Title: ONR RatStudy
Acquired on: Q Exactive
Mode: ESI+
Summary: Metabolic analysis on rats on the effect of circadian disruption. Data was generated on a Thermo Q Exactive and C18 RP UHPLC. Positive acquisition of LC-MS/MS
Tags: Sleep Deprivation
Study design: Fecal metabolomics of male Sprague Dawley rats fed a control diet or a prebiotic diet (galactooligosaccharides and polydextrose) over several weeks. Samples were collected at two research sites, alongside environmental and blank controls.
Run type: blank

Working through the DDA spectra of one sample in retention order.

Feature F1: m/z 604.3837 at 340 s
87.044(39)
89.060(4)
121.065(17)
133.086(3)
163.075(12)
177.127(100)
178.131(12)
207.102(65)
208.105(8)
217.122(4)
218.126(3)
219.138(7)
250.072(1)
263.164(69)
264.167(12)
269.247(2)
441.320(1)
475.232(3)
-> [M+NH4]+ of C34H50O8: Cc1cc(CCC(=O)OCCOCCOCCOC(=O)CCc2cc(C)c(O)c(C(C)(C)C)c2)cc(C(C)(C)C)c1O, or an isomer much like it. Class: Benzene and substituted derivatives. Confidence 0.94.
Peak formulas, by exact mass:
  263.164: C16H23O3+
  219.138: C14H19O2+
  217.122: C14H17O2+
  207.102: C12H15O3+
  177.127: C12H17O+
  163.075: C10H11O2+
  121.065: C8H9O+
  87.044: C4H7O2+
Ranked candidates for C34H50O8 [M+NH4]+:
  Cc1cc(CCC(=O)OCCOCCOCCOC(=O)CCc2cc(C)c(O)c(C(C)(C)C)c2)cc(C(C)(C)C)c1O: 43%
  something else: 57%

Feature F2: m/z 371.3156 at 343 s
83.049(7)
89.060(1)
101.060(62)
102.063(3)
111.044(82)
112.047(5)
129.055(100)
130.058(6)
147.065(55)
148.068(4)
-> Level 2: Di(2-ethylhexyl) adipate | C22H42O4 | [M+H]+ | CCCCC(CC)COC(=O)CCCCC(=O)OCC(CC)CCCC Isomers are not excluded.
Peak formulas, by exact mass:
  147.065: C6H11O4+
  129.055: C6H9O3+
  111.044: C6H7O2+
  101.060: C5H9O2+
  83.049: C5H7O+

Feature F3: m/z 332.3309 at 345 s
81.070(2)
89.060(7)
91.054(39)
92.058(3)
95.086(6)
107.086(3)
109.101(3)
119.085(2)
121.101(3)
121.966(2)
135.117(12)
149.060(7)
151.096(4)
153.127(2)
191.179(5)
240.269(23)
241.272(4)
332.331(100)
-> The ion is C23H42N+. Class: Benzene and substituted derivatives. Confidence 1.00.
Peak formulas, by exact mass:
  332.331: C23H42N+ (precursor)
  240.269: C16H34N+ (loss of C7H8)
  191.179: C14H23+ (loss of C9H19N)
  135.117: C10H15+ (loss of C13H27N)
  121.101: C9H13+
  119.085: C9H11+
  109.101: C8H13+
  107.086: C8H11+
  95.086: C7H11+
  91.054: C7H7+
  81.070: C6H9+

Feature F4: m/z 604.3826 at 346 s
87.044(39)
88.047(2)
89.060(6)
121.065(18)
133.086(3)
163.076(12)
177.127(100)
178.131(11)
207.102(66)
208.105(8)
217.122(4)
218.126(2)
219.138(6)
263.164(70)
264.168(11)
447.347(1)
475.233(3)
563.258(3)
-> [M+NH4]+ of C34H50O8: Cc1cc(CCC(=O)OCCOCCOCCOC(=O)CCc2cc(C)c(O)c(C(C)(C)C)c2)cc(C(C)(C)C)c1O, or an isomer much like it. Confidence 0.94.
Peak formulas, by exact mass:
  263.164: C16H23O3+
  219.138: C14H19O2+
  217.122: C14H17O2+
  207.102: C12H15O3+
  177.127: C12H17O+
  163.076: C10H11O2+
  121.065: C8H9O+
  87.044: C4H7O2+
Ranked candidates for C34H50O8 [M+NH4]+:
  Cc1cc(CCC(=O)OCCOCCOCCOC(=O)CCc2cc(C)c(O)c(C(C)(C)C)c2)cc(C(C)(C)C)c1O: 43%
  something else: 57%

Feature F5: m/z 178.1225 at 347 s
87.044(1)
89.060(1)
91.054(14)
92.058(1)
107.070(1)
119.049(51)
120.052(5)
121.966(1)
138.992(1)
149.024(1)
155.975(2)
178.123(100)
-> The ion is C11H16NO+. Confidence 1.00.
Peak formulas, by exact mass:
  178.123: C11H16NO+ (precursor)
  119.049: C8H7O+ (loss of C3H9N)
  91.054: C7H7+ (loss of C4H9NO)

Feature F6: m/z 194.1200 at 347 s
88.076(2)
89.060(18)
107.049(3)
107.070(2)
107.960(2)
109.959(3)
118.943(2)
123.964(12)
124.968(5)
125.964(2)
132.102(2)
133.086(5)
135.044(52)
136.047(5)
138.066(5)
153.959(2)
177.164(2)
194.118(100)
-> The ion is C11H16NO2+. Confidence 0.92.
Peak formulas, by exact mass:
  194.118: C11H16NO2+ (precursor)
  135.044: C8H7O2+ (loss of C3H9N)
  107.049: C7H7O+ (loss of C4H9NO)

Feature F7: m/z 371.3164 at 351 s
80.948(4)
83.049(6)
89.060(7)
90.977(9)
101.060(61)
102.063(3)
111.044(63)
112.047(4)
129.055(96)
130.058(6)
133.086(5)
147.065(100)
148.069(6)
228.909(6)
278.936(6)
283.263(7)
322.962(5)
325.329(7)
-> Formula C22H42O4, ion [M+H]+. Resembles Di(2-ethylhexyl) adipate (CCCCC(CC)COC(=O)CCCCC(=O)OCC(CC)CCCC) but not peak for peak; possibly an isomer.
Peak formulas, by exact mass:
  147.065: C6H11O4+
  129.055: C6H9O3+
  111.044: C6H7O2+
  101.060: C5H9O2+
  83.049: C5H7O+

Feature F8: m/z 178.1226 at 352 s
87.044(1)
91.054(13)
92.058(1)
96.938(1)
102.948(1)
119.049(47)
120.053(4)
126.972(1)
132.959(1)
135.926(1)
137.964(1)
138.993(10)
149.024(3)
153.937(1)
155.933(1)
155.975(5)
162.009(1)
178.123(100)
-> The ion is C11H16NO+. Confidence 0.94.
Peak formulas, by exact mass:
  178.123: C11H16NO+ (precursor)
  119.049: C8H7O+ (loss of C3H9N)
  91.054: C7H7+ (loss of C4H9NO)

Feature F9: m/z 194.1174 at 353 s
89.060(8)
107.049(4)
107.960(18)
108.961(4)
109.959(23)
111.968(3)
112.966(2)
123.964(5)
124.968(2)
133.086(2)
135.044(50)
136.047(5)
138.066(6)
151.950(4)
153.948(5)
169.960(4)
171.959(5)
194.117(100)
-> The ion is C11H16NO2+. Confidence 1.00.
Peak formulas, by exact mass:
  194.117: C11H16NO2+ (precursor)
  135.044: C8H7O2+ (loss of C3H9N)
  107.049: C7H7O+ (loss of C4H9NO)

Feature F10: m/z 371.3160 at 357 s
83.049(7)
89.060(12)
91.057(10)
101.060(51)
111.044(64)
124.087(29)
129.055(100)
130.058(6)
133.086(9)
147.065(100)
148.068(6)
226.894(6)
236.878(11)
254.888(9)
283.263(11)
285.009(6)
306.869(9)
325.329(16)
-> Likely formula C22H42O4 ([M+H]+, ion C22H43O4+). Confidence 0.94.
Peak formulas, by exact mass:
  283.263: C18H35O2+ (loss of C4H8O2)
  147.065: C6H11O4+
  129.055: C6H9O3+
  111.044: C6H7O2+
  101.060: C5H9O2+
  83.049: C5H7O+
Ranked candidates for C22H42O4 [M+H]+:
  Di(2-ethylhexyl) adipate, CCCCC(CC)COC(=O)CCCCC(=O)OCC(CC)CCCC: 30%
  bis(2,2,4-trimethylpentyl) hexanedioate, CC(C)CC(C)(C)COC(=O)CCCCC(=O)OCC(C)(C)CC(C)C: 5%
  Dioctyl adipate, CCCCCCCCOC(=O)CCCCC(=O)OCCCCCCCC: 4%
  something else: 61%

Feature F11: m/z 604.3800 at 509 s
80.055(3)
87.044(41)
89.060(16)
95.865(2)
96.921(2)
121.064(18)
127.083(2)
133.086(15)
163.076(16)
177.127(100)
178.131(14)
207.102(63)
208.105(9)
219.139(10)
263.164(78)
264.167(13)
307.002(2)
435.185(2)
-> [M+NH4]+ of C34H50O8: Cc1cc(CCC(=O)OCCOCCOCCOC(=O)CCc2cc(C)c(O)c(C(C)(C)C)c2)cc(C(C)(C)C)c1O, or an isomer much like it. Confidence 0.94.
Peak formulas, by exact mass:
  263.164: C16H23O3+
  219.139: C14H19O2+
  207.102: C12H15O3+
  177.127: C12H17O+
  163.076: C10H11O2+
  121.064: C8H9O+
  87.044: C4H7O2+
Ranked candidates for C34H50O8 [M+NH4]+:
  Cc1cc(CCC(=O)OCCOCCOCCOC(=O)CCc2cc(C)c(O)c(C(C)(C)C)c2)cc(C(C)(C)C)c1O: 42%
  something else: 58%

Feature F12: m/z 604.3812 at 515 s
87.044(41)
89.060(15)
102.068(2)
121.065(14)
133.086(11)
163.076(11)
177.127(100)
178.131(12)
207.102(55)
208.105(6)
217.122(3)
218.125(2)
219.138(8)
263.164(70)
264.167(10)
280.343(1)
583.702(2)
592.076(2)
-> [M+NH4]+ of C34H50O8: Cc1cc(CCC(=O)OCCOCCOCCOC(=O)CCc2cc(C)c(O)c(C(C)(C)C)c2)cc(C(C)(C)C)c1O, or an isomer much like it. Confidence 0.94.
Peak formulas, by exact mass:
  263.164: C16H23O3+
  219.138: C14H19O2+
  207.102: C12H15O3+
  177.127: C12H17O+
  163.076: C10H11O2+
  121.065: C8H9O+
  87.044: C4H7O2+
Ranked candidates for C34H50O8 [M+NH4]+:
  Cc1cc(CCC(=O)OCCOCCOCCOC(=O)CCc2cc(C)c(O)c(C(C)(C)C)c2)cc(C(C)(C)C)c1O: 42%
  something else: 58%

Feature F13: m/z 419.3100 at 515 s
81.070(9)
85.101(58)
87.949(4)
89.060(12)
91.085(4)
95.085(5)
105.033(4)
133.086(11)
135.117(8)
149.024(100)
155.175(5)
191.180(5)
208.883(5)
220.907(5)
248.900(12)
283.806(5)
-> Likely formula C26H42O4 ([M+H]+, ion C26H43O4+). Class: Benzene and substituted derivatives. Confidence 0.91.
Peak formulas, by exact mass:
  191.180: C14H23+
  149.024: C8H5O3+
  135.117: C10H15+
  105.033: C7H5O+
  95.085: C7H11+
  85.101: C6H13+
  81.070: C6H9+
Ranked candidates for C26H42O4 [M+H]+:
  Diisononyl phthalate, CC(C)CCCCCCOC(=O)c1ccccc1C(=O)OCCCCCCC(C)C: 30%
  Bis(3,5,5-trimethylhexyl) phthalate, CC(CCOC(=O)c1ccccc1C(=O)OCCC(C)CC(C)(C)C)CC(C)(C)C: 7%
  Dinonyl phthalate, CCCCCCCCCOC(=O)c1ccccc1C(=O)OCCCCCCCCC: 7%
  Octyl decyl phthalate, CCCCCCCCCCOC(=O)c1ccccc1C(=O)OCCCCCCCC: 5%
  something else: 51%

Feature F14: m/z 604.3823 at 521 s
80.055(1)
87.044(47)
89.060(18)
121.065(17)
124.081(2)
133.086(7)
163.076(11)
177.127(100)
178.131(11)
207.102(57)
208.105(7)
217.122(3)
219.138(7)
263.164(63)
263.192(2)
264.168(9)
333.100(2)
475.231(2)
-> [M+NH4]+ of C34H50O8: Cc1cc(CCC(=O)OCCOCCOCCOC(=O)CCc2cc(C)c(O)c(C(C)(C)C)c2)cc(C(C)(C)C)c1O, or an isomer much like it. Confidence 0.94.
Peak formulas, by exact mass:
  263.164: C16H23O3+
  219.138: C14H19O2+
  207.102: C12H15O3+
  177.127: C12H17O+
  163.076: C10H11O2+
  121.065: C8H9O+
  87.044: C4H7O2+
Ranked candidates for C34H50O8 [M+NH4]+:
  Cc1cc(CCC(=O)OCCOCCOCCOC(=O)CCc2cc(C)c(O)c(C(C)(C)C)c2)cc(C(C)(C)C)c1O: 42%
  something else: 58%

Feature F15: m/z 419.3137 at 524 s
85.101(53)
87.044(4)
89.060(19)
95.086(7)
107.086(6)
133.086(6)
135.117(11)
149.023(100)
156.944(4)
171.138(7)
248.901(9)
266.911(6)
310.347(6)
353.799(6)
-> Likely formula C26H42O4 ([M+H]+, ion C26H43O4+). Confidence 0.91.
Peak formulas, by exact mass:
  171.138: C10H19O2+
  149.023: C8H5O3+
  135.117: C10H15+
  107.086: C8H11+
  95.086: C7H11+
  87.044: C4H7O2+
  85.101: C6H13+
Ranked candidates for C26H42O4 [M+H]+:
  Diisononyl phthalate, CC(C)CCCCCCOC(=O)c1ccccc1C(=O)OCCCCCCC(C)C: 30%
  Bis(3,5,5-trimethylhexyl) phthalate, CC(CCOC(=O)c1ccccc1C(=O)OCCC(C)CC(C)(C)C)CC(C)(C)C: 7%
  Dinonyl phthalate, CCCCCCCCCOC(=O)c1ccccc1C(=O)OCCCCCCCCC: 7%
  Octyl decyl phthalate, CCCCCCCCCCOC(=O)c1ccccc1C(=O)OCCCCCCCC: 5%
  something else: 51%

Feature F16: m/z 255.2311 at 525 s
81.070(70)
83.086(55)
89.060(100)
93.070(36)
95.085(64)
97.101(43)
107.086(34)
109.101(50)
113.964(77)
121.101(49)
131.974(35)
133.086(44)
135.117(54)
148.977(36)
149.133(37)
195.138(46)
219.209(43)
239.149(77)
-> The ion is C16H31O2+. Confidence 0.98.
Peak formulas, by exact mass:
  219.209: C16H27+ (loss of 2 H2O)
  135.117: C10H15+ (loss of C6H16O2)
  121.101: C9H13+ (loss of C7H18O2)
  109.101: C8H13+ (loss of C8H18O2)
  107.086: C8H11+ (loss of C8H20O2)
  97.101: C7H13+ (loss of C9H18O2)
  95.085: C7H11+ (loss of C9H20O2)
  93.070: C7H9+ (loss of C9H22O2)
  83.086: C6H11+ (loss of C10H20O2)
  81.070: C6H9+ (loss of C10H22O2)
Ranked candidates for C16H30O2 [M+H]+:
  5-(2-octylcyclopropyl)pentanoic acid, CCCCCCCCC1CC1CCCCC(=O)O: 10%
  something else: 90%

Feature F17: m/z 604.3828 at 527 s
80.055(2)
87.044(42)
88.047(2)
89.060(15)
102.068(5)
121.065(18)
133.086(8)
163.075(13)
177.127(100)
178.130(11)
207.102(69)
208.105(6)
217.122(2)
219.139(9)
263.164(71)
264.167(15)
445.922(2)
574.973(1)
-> [M+NH4]+ of C34H50O8: Cc1cc(CCC(=O)OCCOCCOCCOC(=O)CCc2cc(C)c(O)c(C(C)(C)C)c2)cc(C(C)(C)C)c1O, or an isomer much like it. Confidence 0.94.
Peak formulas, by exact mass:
  263.164: C16H23O3+
  219.139: C14H19O2+
  207.102: C12H15O3+
  177.127: C12H17O+
  163.075: C10H11O2+
  121.065: C8H9O+
  87.044: C4H7O2+
Ranked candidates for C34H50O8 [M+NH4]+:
  Cc1cc(CCC(=O)OCCOCCOCCOC(=O)CCc2cc(C)c(O)c(C(C)(C)C)c2)cc(C(C)(C)C)c1O: 43%
  something else: 57%

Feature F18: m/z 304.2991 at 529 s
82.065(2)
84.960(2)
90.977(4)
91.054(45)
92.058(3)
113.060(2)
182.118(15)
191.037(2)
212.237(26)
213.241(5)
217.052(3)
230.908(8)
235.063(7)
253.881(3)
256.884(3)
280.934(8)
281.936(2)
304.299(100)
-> The ion is C21H38N+. Class: Benzene and substituted derivatives. Confidence 0.98.
Peak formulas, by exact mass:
  304.299: C21H38N+ (precursor)
  212.237: C14H30N+ (loss of C7H8)
  91.054: C7H7+
  82.065: C5H8N+

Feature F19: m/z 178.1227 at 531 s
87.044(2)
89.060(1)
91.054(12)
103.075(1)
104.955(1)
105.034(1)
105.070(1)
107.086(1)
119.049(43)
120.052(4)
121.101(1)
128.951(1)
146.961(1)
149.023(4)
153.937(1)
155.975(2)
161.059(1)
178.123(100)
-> The ion is C11H16NO+. Confidence 1.00.
Peak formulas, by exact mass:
  178.123: C11H16NO+ (precursor)
  119.049: C8H7O+ (loss of C3H9N)
  91.054: C7H7+ (loss of C4H9NO)
Ranked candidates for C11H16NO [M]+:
  trimethyl(phenacyl)azanium, C[N+](C)(C)CC(=O)c1ccccc1: 30%
  something else: 70%

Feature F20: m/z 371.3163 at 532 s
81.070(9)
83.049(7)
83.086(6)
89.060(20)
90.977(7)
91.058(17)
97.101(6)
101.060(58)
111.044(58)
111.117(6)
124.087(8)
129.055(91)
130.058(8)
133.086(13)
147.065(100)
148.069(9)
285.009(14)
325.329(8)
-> Likely formula C22H42O4 ([M+H]+, ion C22H43O4+). Confidence 0.94.
Peak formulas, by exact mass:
  147.065: C6H11O4+
  129.055: C6H9O3+
  111.117: C8H15+
  111.044: C6H7O2+
  101.060: C5H9O2+
  97.101: C7H13+
  83.086: C6H11+
  83.049: C5H7O+
  81.070: C6H9+
Ranked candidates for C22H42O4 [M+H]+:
  Di(2-ethylhexyl) adipate, CCCCC(CC)COC(=O)CCCCC(=O)OCC(CC)CCCC: 30%
  bis(2,2,4-trimethylpentyl) hexanedioate, CC(C)CC(C)(C)COC(=O)CCCCC(=O)OCC(C)(C)CC(C)C: 5%
  Dioctyl adipate, CCCCCCCCOC(=O)CCCCC(=O)OCCCCCCCC: 4%
  something else: 61%

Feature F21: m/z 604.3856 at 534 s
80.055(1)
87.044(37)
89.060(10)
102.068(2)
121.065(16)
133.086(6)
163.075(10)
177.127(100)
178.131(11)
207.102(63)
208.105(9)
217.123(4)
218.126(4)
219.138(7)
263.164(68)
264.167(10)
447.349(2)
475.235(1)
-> [M+NH4]+ of C34H50O8: Cc1cc(CCC(=O)OCCOCCOCCOC(=O)CCc2cc(C)c(O)c(C(C)(C)C)c2)cc(C(C)(C)C)c1O, or an isomer much like it. Confidence 0.94.
Peak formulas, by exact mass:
  263.164: C16H23O3+
  219.138: C14H19O2+
  207.102: C12H15O3+
  177.127: C12H17O+
  163.075: C10H11O2+
  121.065: C8H9O+
  87.044: C4H7O2+
Ranked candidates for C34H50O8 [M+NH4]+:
  Cc1cc(CCC(=O)OCCOCCOCCOC(=O)CCc2cc(C)c(O)c(C(C)(C)C)c2)cc(C(C)(C)C)c1O: 43%
  something else: 57%

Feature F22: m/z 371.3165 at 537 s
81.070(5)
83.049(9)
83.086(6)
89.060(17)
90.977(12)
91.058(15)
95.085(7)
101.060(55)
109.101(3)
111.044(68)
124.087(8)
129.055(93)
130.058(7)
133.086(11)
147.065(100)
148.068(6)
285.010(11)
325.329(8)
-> Likely formula C22H42O4 ([M+H]+, ion C22H43O4+). Class: Fatty Acyls. Confidence 0.95.
Peak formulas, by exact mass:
  147.065: C6H11O4+
  129.055: C6H9O3+
  111.044: C6H7O2+
  101.060: C5H9O2+
  95.085: C7H11+
  83.086: C6H11+
  83.049: C5H7O+
  81.070: C6H9+
Ranked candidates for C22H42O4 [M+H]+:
  Di(2-ethylhexyl) adipate, CCCCC(CC)COC(=O)CCCCC(=O)OCC(CC)CCCC: 30%
  bis(2,2,4-trimethylpentyl) hexanedioate, CC(C)CC(C)(C)COC(=O)CCCCC(=O)OCC(C)(C)CC(C)C: 5%
  Dioctyl adipate, CCCCCCCCOC(=O)CCCCC(=O)OCCCCCCCC: 4%
  something else: 61%

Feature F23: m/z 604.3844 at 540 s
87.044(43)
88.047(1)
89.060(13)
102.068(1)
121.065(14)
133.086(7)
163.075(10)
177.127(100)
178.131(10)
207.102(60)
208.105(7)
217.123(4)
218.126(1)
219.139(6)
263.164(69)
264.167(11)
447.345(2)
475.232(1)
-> [M+NH4]+ of C34H50O8: Cc1cc(CCC(=O)OCCOCCOCCOC(=O)CCc2cc(C)c(O)c(C(C)(C)C)c2)cc(C(C)(C)C)c1O, or an isomer much like it. Confidence 0.94.
Peak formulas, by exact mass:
  263.164: C16H23O3+
  219.139: C14H19O2+
  207.102: C12H15O3+
  177.127: C12H17O+
  163.075: C10H11O2+
  121.065: C8H9O+
  87.044: C4H7O2+
Ranked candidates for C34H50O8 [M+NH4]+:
  Cc1cc(CCC(=O)OCCOCCOCCOC(=O)CCc2cc(C)c(O)c(C(C)(C)C)c2)cc(C(C)(C)C)c1O: 43%
  something else: 57%

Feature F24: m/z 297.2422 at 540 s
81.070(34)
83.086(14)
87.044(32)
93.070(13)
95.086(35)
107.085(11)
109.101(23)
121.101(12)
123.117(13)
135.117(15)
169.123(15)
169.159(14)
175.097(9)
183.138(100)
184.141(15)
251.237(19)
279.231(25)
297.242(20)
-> The ion is C18H33O3+. Confidence 0.99.
Peak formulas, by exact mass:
  297.242: C18H33O3+ (precursor)
  279.231: C18H31O2+ (loss of H2O)
  251.237: C17H31O+ (loss of CH2O2)
  183.138: C11H19O2+ (loss of C7H14O)
  169.159: C11H21O+ (loss of C7H12O2)
  169.123: C10H17O2+ (loss of C8H16O)
  135.117: C10H15+ (loss of C8H18O3)
  123.117: C9H15+ (loss of C9H18O3)
  121.101: C9H13+ (loss of C9H20O3)
  109.101: C8H13+ (loss of C10H20O3)
  107.085: C8H11+ (loss of C10H22O3)
  95.086: C7H11+
  93.070: C7H9+
  87.044: C4H7O2+
  83.086: C6H11+
  81.070: C6H9+

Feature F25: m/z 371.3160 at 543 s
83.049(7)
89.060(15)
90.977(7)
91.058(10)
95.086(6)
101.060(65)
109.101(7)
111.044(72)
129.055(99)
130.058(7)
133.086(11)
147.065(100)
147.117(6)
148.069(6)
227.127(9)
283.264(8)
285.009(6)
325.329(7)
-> Likely formula C22H42O4 ([M+H]+, ion C22H43O4+). Confidence 0.94.
Peak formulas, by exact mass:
  283.264: C18H35O2+ (loss of C4H8O2)
  147.117: C11H15+
  147.065: C6H11O4+
  129.055: C6H9O3+
  111.044: C6H7O2+
  109.101: C8H13+
  101.060: C5H9O2+
  95.086: C7H11+
  83.049: C5H7O+
Ranked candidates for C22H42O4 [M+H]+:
  Di(2-ethylhexyl) adipate, CCCCC(CC)COC(=O)CCCCC(=O)OCC(CC)CCCC: 30%
  bis(2,2,4-trimethylpentyl) hexanedioate, CC(C)CC(C)(C)COC(=O)CCCCC(=O)OCC(C)(C)CC(C)C: 5%
  Dioctyl adipate, CCCCCCCCOC(=O)CCCCC(=O)OCCCCCCCC: 4%
  something else: 61%

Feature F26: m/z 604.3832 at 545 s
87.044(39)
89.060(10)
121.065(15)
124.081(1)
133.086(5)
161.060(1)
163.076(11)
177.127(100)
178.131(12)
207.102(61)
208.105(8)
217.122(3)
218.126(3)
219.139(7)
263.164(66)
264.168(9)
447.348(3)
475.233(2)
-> [M+NH4]+ of C34H50O8: Cc1cc(CCC(=O)OCCOCCOCCOC(=O)CCc2cc(C)c(O)c(C(C)(C)C)c2)cc(C(C)(C)C)c1O, or an isomer much like it. Confidence 0.94.
Peak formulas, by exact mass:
  263.164: C16H23O3+
  219.139: C14H19O2+
  207.102: C12H15O3+
  177.127: C12H17O+
  163.076: C10H11O2+
  121.065: C8H9O+
  87.044: C4H7O2+
Ranked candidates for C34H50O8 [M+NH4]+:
  Cc1cc(CCC(=O)OCCOCCOCCOC(=O)CCc2cc(C)c(O)c(C(C)(C)C)c2)cc(C(C)(C)C)c1O: 43%
  something else: 57%

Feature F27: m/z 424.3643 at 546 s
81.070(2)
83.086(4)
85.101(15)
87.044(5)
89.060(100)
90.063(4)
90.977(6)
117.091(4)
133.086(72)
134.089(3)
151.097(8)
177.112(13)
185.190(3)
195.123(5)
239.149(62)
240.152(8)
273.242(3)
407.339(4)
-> [M+NH4]+ of C22H46O6: Laureth-5, CCCCCCCCCCCCOCCOCCOCCOCCOCCO, or an isomer much like it. Confidence 0.92.
Peak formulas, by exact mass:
  239.149: C10H23O6+ (loss of C12H27N)
  195.123: C8H19O5+
  151.097: C6H15O4+
  87.044: C4H7O2+
  85.101: C6H13+
  83.086: C6H11+
Ranked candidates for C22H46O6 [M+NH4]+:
  Laureth-5, CCCCCCCCCCCCOCCOCCOCCOCCOCCO: 40%
  something else: 60%

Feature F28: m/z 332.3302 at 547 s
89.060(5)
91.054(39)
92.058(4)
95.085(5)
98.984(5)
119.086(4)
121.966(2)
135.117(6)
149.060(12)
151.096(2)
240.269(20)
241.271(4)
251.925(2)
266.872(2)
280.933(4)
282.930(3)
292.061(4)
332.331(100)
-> The ion is C23H42N+. Class: Benzene and substituted derivatives. Confidence 1.00.
Peak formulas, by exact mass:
  332.331: C23H42N+ (precursor)
  240.269: C16H34N+ (loss of C7H8)
  135.117: C10H15+ (loss of C13H27N)
  119.086: C9H11+
  95.085: C7H11+
  91.054: C7H7+

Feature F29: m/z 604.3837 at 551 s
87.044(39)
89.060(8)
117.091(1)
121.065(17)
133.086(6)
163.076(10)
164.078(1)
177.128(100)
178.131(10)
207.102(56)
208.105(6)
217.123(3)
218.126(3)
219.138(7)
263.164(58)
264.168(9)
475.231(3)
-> [M+NH4]+ of C34H50O8: Cc1cc(CCC(=O)OCCOCCOCCOC(=O)CCc2cc(C)c(O)c(C(C)(C)C)c2)cc(C(C)(C)C)c1O, or an isomer much like it. Confidence 0.94.
Peak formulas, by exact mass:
  263.164: C16H23O3+
  219.138: C14H19O2+
  207.102: C12H15O3+
  177.128: C12H17O+
  163.076: C10H11O2+
  121.065: C8H9O+
  87.044: C4H7O2+
Ranked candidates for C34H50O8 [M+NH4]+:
  Cc1cc(CCC(=O)OCCOCCOCCOC(=O)CCc2cc(C)c(O)c(C(C)(C)C)c2)cc(C(C)(C)C)c1O: 43%
  something else: 57%
